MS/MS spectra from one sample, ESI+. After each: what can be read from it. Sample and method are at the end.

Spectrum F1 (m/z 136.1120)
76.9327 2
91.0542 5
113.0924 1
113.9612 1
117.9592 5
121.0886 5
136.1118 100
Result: Composition C9H14N+; not identified further. Class: Benzene and substituted derivatives. tR 1.0 min.
Assigned peaks: 136.1118 C9H14N+ precursor | 121.0886 C8H11N+• | 91.0542 C7H7+

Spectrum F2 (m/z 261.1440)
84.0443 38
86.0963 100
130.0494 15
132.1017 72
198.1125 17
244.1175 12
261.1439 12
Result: Level 2: gamma-Glutamylleucine | C11H20N2O5 | [M+H]+ | CC(C)CC(NC(=O)CCC(N)C(=O)O)C(=O)O Stereochemistry is not determined. Class: Organic acids and derivatives / Carboxylic acids and derivatives. tR 1.0 min.
Assigned peaks: 261.1439 C11H21N2O5+ precursor | 244.1175 C11H18NO5+ | 198.1125 C10H16NO3+ | 132.1017 C6H14NO2+ | 130.0494 C5H8NO3+ | 86.0963 C5H12N+ | 84.0443 C4H6NO+

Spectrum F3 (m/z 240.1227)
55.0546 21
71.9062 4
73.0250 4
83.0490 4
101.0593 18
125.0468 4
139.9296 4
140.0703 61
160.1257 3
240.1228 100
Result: Composition C12H18NO4+; not identified further. tR 1.0 min.
Structure candidates for C12H17NO4 [M+H]+, most likely first: CCc1c(O)c(=O)ccn1CCCCC(=O)O (in silico): 0.17 | other: 0.83
Assigned peaks: 240.1228 C12H18NO4+ precursor | 140.0703 C7H10NO2+ | 101.0593 C5H9O2+ | 83.0490 C5H7O+ | 55.0546 C4H7+

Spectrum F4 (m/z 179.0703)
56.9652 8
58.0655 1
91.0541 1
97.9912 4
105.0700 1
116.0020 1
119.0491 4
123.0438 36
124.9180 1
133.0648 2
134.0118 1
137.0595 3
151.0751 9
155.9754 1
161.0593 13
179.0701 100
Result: C10H11O3+; most likely C10H10O3 as [M+H]+. No structure assigned. tR 2.2 min.
Structure candidates for C10H10O3 [M+H]+, most likely first: 5,6-dihydroxy-2-methyl-2,3-dihydroinden-1-one, CC1Cc2cc(O)c(O)cc2C1=O: 0.18 | 3-(3,4-dihydroxyphenyl)-2-methylprop-2-enal, CC(C=O)=Cc1ccc(O)c(O)c1: 0.04 | 6,7-dihydroxy-3,4-dihydro-2H-naphthalen-1-one, O=C1CCCc2cc(O)c(O)cc21: 0.03 | other: 0.75
Assigned peaks: 179.0701 C10H11O3+ precursor | 161.0593 C10H9O2+ | 151.0751 C9H11O2+ | 137.0595 C8H9O2+ | 133.0648 C9H9O+ | 123.0438 C7H7O2+ | 119.0491 C8H7O+

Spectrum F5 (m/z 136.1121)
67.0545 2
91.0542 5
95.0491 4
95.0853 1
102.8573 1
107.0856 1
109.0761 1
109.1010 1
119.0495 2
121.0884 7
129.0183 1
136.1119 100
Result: Composition C9H14N+; not identified further. tR 2.5 min.
Assigned peaks: 136.1119 C9H14N+ precursor | 121.0884 C8H11N+• | 109.1010 C8H13+ | 107.0856 C8H11+ | 95.0853 C7H11+ | 91.0542 C7H7+ | 67.0545 C5H7+

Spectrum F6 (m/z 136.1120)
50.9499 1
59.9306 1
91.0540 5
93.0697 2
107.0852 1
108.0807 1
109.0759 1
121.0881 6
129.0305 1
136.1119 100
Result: Composition C9H14N+; not identified further. tR 2.9 min.
Assigned peaks: 136.1119 C9H14N+ precursor | 121.0881 C8H11N+• | 108.0807 C7H10N+ | 107.0852 C8H11+ | 93.0697 C7H9+ | 91.0540 C7H7+

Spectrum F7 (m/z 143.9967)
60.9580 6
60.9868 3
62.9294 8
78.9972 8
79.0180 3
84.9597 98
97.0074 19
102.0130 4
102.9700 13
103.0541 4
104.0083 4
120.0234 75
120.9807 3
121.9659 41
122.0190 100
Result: No annotation. tR 3.0 min.

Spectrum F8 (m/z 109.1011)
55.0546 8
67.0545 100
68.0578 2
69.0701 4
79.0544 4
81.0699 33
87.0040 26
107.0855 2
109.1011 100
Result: Composition C8H13+; not identified further. tR 3.2 min.
Assigned peaks: 109.1011 C8H13+ precursor | 81.0699 C6H9+ | 67.0545 C5H7+ | 55.0546 C4H7+

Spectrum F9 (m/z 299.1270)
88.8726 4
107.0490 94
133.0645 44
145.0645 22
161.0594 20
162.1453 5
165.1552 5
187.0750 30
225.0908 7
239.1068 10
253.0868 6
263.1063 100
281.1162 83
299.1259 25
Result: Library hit: Enterolactone; C18H18O4; [M+H]+; O=C1OCC(Cc2cccc(O)c2)C1Cc1cccc(O)c1. tR 3.3 min.
Assigned peaks: 299.1259 C18H19O4+ precursor | 281.1162 C18H17O3+ | 263.1063 C18H15O2+ | 239.1068 C16H15O2+ | 187.0750 C12H11O2+ | 161.0594 C10H9O2+ | 145.0645 C10H9O+ | 133.0645 C9H9O+ | 107.0490 C7H7O+ (*Cc1cccc(O)c1)

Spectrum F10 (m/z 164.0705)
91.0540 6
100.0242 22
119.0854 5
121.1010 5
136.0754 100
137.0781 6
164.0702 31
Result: Composition C9H10NO2+; not identified further. tR 3.5 min.
Assigned peaks: 164.0702 C9H10NO2+ precursor | 136.0754 C8H10NO+ | 91.0540 C7H7+

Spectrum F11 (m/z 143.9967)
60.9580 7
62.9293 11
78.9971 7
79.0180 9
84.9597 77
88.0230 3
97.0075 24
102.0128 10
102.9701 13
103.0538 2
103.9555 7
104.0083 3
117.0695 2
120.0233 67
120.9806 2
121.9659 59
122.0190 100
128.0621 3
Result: Unknown. tR 3.6 min.

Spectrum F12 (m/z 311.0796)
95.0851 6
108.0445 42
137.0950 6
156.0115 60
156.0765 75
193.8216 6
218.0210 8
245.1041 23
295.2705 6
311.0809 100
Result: Putatively Sulfadimethoxine (C12H14N4O4S, [M+H]+): COc1cc(NS(=O)(=O)c2ccc(N)cc2)nc(OC)n1. tR 3.8 min.
Assigned peaks: 311.0809 C12H15N4O4S+ precursor | 156.0765 C6H10N3O2+ (*Nc1cc(OC)nc(OC)n1) | 156.0115 C6H6NO2S+ (*S(=O)(=O)c1ccc(N)cc1) | 108.0445 C6H6NO+

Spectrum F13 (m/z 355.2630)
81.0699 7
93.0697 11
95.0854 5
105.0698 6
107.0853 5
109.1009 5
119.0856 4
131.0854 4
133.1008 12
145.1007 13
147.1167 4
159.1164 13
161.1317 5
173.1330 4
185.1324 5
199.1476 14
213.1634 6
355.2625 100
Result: Composition C24H35O2+; not identified further. Class: Steroids and steroid derivatives. tR 3.8 min.
Assigned peaks: 355.2625 C24H35O2+ precursor | 213.1634 C16H21+ | 199.1476 C15H19+ | 185.1324 C14H17+ | 173.1330 C13H17+ | 161.1317 C12H17+ | 159.1164 C12H15+ | 147.1167 C11H15+ | 145.1007 C11H13+ | 133.1008 C10H13+ | 131.0854 C10H11+ | 119.0856 C9H11+ | 109.1009 C8H13+ | 107.0853 C8H11+ | 105.0698 C8H9+ | 95.0854 C7H11+ | 93.0697 C7H9+ | 81.0699 C6H9+

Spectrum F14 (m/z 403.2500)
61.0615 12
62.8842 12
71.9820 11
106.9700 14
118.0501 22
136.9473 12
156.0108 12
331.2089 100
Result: Not annotated. tR 3.9 min.

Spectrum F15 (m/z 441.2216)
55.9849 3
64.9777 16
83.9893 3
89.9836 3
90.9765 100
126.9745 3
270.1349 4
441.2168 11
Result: Unknown. tR 4.0 min.

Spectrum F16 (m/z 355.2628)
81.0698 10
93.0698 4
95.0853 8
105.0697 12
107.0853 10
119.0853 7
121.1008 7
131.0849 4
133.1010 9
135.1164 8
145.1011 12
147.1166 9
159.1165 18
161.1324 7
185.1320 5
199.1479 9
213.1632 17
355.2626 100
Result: Composition C24H35O2+; not identified further. Class: Steroids and steroid derivatives. tR 4.1 min.
Assigned peaks: 355.2626 C24H35O2+ precursor | 213.1632 C16H21+ | 199.1479 C15H19+ | 185.1320 C14H17+ | 161.1324 C12H17+ | 159.1165 C12H15+ | 147.1166 C11H15+ | 145.1011 C11H13+ | 135.1164 C10H15+ | 133.1010 C10H13+ | 131.0849 C10H11+ | 121.1008 C9H13+ | 119.0853 C9H11+ | 107.0853 C8H11+ | 105.0697 C8H9+ | 95.0853 C7H11+ | 93.0698 C7H9+ | 81.0698 C6H9+

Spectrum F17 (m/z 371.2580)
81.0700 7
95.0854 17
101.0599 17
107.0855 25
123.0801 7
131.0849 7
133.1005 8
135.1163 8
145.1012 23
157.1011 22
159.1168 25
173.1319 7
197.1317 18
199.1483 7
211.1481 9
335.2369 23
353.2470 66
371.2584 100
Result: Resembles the [M+H-2H2O]+ spectrum of Muricholic acid (CC(CCC(=O)O)C1CCC2C3C(O)C(O)C4CC(O)CCC4(C)C3CCC12C, m/z 373.2737); the precursor differs by -H2. That gives C24H35O3+. The scaffold is a hypothesis. tR 4.2 min.
Assigned peaks: 371.2584 C24H35O3+ precursor | 353.2470 C24H33O2+ | 335.2369 C24H31O+ | 211.1481 C16H19+ | 199.1483 C15H19+ | 197.1317 C15H17+ | 173.1319 C13H17+ | 159.1168 C12H15+ | 157.1011 C12H13+ | 145.1012 C11H13+ | 135.1163 C10H15+ | 133.1005 C10H13+ | 131.0849 C10H11+ | 123.0801 C8H11O+ | 107.0855 C8H11+ | 101.0599 C5H9O2+ | 95.0854 C7H11+ | 81.0700 C6H9+

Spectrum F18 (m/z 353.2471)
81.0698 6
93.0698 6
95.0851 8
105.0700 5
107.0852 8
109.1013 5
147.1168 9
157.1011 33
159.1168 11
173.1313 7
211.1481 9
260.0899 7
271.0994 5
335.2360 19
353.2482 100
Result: Best ion formula, uncertain: C24H33O2+. tR 4.2 min.
Assigned peaks: 353.2482 C24H33O2+ precursor | 335.2360 C24H31O+ | 211.1481 C16H19+ | 173.1313 C13H17+ | 159.1168 C12H15+ | 157.1011 C12H13+ | 147.1168 C11H15+ | 109.1013 C8H13+ | 107.0852 C8H11+ | 105.0700 C8H9+ | 95.0851 C7H11+ | 93.0698 C7H9+ | 81.0698 C6H9+

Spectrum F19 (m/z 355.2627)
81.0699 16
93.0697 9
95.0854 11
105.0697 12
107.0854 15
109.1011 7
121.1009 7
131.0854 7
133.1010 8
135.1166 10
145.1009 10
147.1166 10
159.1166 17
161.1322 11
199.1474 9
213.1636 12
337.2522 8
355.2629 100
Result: Composition C24H35O2+; not identified further. Class: Steroids and steroid derivatives. tR 4.4 min.
Assigned peaks: 355.2629 C24H35O2+ precursor | 337.2522 C24H33O+ | 213.1636 C16H21+ | 199.1474 C15H19+ | 161.1322 C12H17+ | 159.1166 C12H15+ | 147.1166 C11H15+ | 145.1009 C11H13+ | 135.1166 C10H15+ | 133.1010 C10H13+ | 131.0854 C10H11+ | 121.1009 C9H13+ | 109.1011 C8H13+ | 107.0854 C8H11+ | 105.0697 C8H9+ | 95.0854 C7H11+ | 93.0697 C7H9+ | 81.0699 C6H9+

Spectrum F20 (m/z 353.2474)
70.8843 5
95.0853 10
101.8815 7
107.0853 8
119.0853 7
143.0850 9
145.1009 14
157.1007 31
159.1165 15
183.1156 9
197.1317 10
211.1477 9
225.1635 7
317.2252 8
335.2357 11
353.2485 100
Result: Composition C24H33O2+; not identified further. Class: Steroids and steroid derivatives. tR 4.4 min.
Assigned peaks: 353.2485 C24H33O2+ precursor | 335.2357 C24H31O+ | 317.2252 C24H29+ | 225.1635 C17H21+ | 211.1477 C16H19+ | 197.1317 C15H17+ | 183.1156 C14H15+ | 159.1165 C12H15+ | 157.1007 C12H13+ | 145.1009 C11H13+ | 143.0850 C11H11+ | 119.0853 C9H11+ | 107.0853 C8H11+ | 95.0853 C7H11+

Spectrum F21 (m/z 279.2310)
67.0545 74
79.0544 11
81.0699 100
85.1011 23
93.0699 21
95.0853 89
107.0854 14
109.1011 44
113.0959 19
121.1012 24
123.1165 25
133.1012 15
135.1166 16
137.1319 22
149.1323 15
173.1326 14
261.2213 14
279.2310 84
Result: Composition C18H31O2+; not identified further. tR 4.6 min.
Assigned peaks: 279.2310 C18H31O2+ precursor | 261.2213 C18H29O+ | 149.1323 C11H17+ | 137.1319 C10H17+ | 135.1166 C10H15+ | 133.1012 C10H13+ | 123.1165 C9H15+ | 121.1012 C9H13+ | 113.0959 C7H13O+ | 109.1011 C8H13+ | 107.0854 C8H11+ | 95.0853 C7H11+ | 93.0699 C7H9+ | 85.1011 C6H13+ | 81.0699 C6H9+ | 79.0544 C6H7+ | 67.0545 C5H7+

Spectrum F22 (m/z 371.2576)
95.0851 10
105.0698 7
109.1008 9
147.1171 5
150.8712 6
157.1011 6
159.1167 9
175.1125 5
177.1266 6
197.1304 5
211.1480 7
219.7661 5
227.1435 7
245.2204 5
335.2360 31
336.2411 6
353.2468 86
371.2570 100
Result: Level 3: related to the [M+H-H2O]+ ion of 12-Ketolithocholic acid, CC(CCC(=O)O)C1CCC2C3CCC4CC(O)CCC4(C)C3CC(=O)C12C, with -H2 (-2.0157 Da). That gives C24H35O3+. The link is tentative. tR 4.6 min.
Assigned peaks: 371.2570 C24H35O3+ precursor | 353.2468 C24H33O2+ | 335.2360 C24H31O+ | 227.1435 C16H19O+ | 211.1480 C16H19+ | 159.1167 C12H15+ | 157.1011 C12H13+ | 147.1171 C11H15+ | 109.1008 C8H13+ | 105.0698 C8H9+ | 95.0851 C7H11+

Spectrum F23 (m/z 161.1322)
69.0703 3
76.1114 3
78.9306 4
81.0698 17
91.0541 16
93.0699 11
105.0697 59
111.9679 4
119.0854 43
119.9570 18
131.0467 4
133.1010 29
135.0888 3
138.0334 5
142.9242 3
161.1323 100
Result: Composition C12H17+; not identified further. tR 5.0 min.
Structure candidates for C12H18O [M+H-H2O]+, most likely first: CC1(C)C2CC=C(C3(O)CC3)C1C2: 0.06 | 2-ethenyl-6-ethylidenebicyclo[2.2.2]octan-2-ol, C=CC1(O)CC2CCC1C(=CC)C2: 0.06 | other: 0.88
Assigned peaks: 161.1323 C12H17+ precursor | 133.1010 C10H13+ | 119.0854 C9H11+ | 105.0697 C8H9+ | 93.0699 C7H9+ | 91.0541 C7H7+ | 81.0698 C6H9+ | 69.0703 C5H9+

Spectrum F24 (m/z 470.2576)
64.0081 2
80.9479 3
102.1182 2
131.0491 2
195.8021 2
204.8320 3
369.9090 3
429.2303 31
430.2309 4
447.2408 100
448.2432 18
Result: No confident match or formula. tR 5.2 min.

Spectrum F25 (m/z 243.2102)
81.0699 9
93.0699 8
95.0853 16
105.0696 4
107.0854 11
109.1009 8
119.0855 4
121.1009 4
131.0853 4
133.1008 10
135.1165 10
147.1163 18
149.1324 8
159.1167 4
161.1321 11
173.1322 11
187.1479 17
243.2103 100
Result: Composition C18H27+; not identified further. tR 5.3 min.
Assigned peaks: 243.2103 C18H27+ precursor | 187.1479 C14H19+ | 173.1322 C13H17+ | 161.1321 C12H17+ | 159.1167 C12H15+ | 149.1324 C11H17+ | 147.1163 C11H15+ | 135.1165 C10H15+ | 133.1008 C10H13+ | 131.0853 C10H11+ | 121.1009 C9H13+ | 119.0855 C9H11+ | 109.1009 C8H13+ | 107.0854 C8H11+ | 105.0696 C8H9+ | 95.0853 C7H11+ | 93.0699 C7H9+ | 81.0699 C6H9+

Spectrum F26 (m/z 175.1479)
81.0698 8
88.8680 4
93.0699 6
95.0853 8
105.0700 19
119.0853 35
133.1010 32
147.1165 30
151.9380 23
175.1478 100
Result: Composition C13H19+; not identified further. tR 5.4 min.
Assigned peaks: 175.1478 C13H19+ precursor | 147.1165 C11H15+ | 133.1010 C10H13+ | 119.0853 C9H11+ | 105.0700 C8H9+ | 95.0853 C7H11+ | 93.0699 C7H9+ | 81.0698 C6H9+

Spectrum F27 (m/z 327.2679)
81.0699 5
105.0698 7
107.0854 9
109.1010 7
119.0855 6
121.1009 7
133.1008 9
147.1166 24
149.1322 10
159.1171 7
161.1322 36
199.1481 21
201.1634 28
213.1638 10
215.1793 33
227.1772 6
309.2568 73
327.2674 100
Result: Composition C23H35O+; not identified further. Class: Steroids and steroid derivatives. tR 5.4 min.
Structure candidates for C23H34O [M+H]+, most likely first: C=C1C=CCC23CCC4C(CCC5CC(O)CCC54C)C2CCC13: 0.07 | C#CC(C)C1CCC2C3CC=C4CC(O)CCC4(C)C3CCC12C: 0.06 | CC1CC(O)CC2CCC3=C4CCC5CCCCC5C4=CCC3C12: 0.03 | other: 0.84
Assigned peaks: 327.2674 C23H35O+ precursor | 309.2568 C23H33+ | 215.1793 C16H23+ | 213.1638 C16H21+ | 201.1634 C15H21+ | 199.1481 C15H19+ | 161.1322 C12H17+ | 159.1171 C12H15+ | 149.1322 C11H17+ | 147.1166 C11H15+ | 133.1008 C10H13+ | 121.1009 C9H13+ | 119.0855 C9H11+ | 109.1010 C8H13+ | 107.0854 C8H11+ | 105.0698 C8H9+ | 81.0699 C6H9+

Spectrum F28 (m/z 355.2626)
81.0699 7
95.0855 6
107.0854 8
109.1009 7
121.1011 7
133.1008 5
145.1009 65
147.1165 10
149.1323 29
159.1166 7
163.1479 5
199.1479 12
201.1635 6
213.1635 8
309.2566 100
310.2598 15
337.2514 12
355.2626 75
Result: Composition C24H35O2+; not identified further. tR 5.4 min.
Assigned peaks: 355.2626 C24H35O2+ precursor | 337.2514 C24H33O+ | 309.2566 C23H33+ | 213.1635 C16H21+ | 201.1635 C15H21+ | 199.1479 C15H19+ | 163.1479 C12H19+ | 159.1166 C12H15+ | 149.1323 C11H17+ | 147.1165 C11H15+ | 145.1009 C11H13+ | 133.1008 C10H13+ | 121.1011 C9H13+ | 109.1009 C8H13+ | 107.0854 C8H11+ | 95.0855 C7H11+ | 81.0699 C6H9+

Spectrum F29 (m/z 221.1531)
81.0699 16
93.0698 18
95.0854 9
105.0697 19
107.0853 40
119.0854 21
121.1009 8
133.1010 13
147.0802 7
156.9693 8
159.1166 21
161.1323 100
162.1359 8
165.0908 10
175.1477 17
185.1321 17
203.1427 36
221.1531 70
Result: Composition C14H21O2+; not identified further. tR 5.7 min.
Assigned peaks: 221.1531 C14H21O2+ precursor | 203.1427 C14H19O+ | 185.1321 C14H17+ | 175.1477 C13H19+ | 165.0908 C10H13O2+ | 161.1323 C12H17+ | 159.1166 C12H15+ | 147.0802 C10H11O+ | 133.1010 C10H13+ | 121.1009 C9H13+ | 119.0854 C9H11+ | 107.0853 C8H11+ | 105.0697 C8H9+ | 95.0854 C7H11+ | 93.0698 C7H9+ | 81.0699 C6H9+

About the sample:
Sample origin: Rattus norvegicus
Instrument: Q Exactive
Sample: material: cecum; extract: 50% MeOH; setting: site NY; method: C18 reverse phase, positive mode, Q Exactive
Study: CMI - SEED - Cecum Metabolomics
Keywords: rat, cecum, SEED, CMI
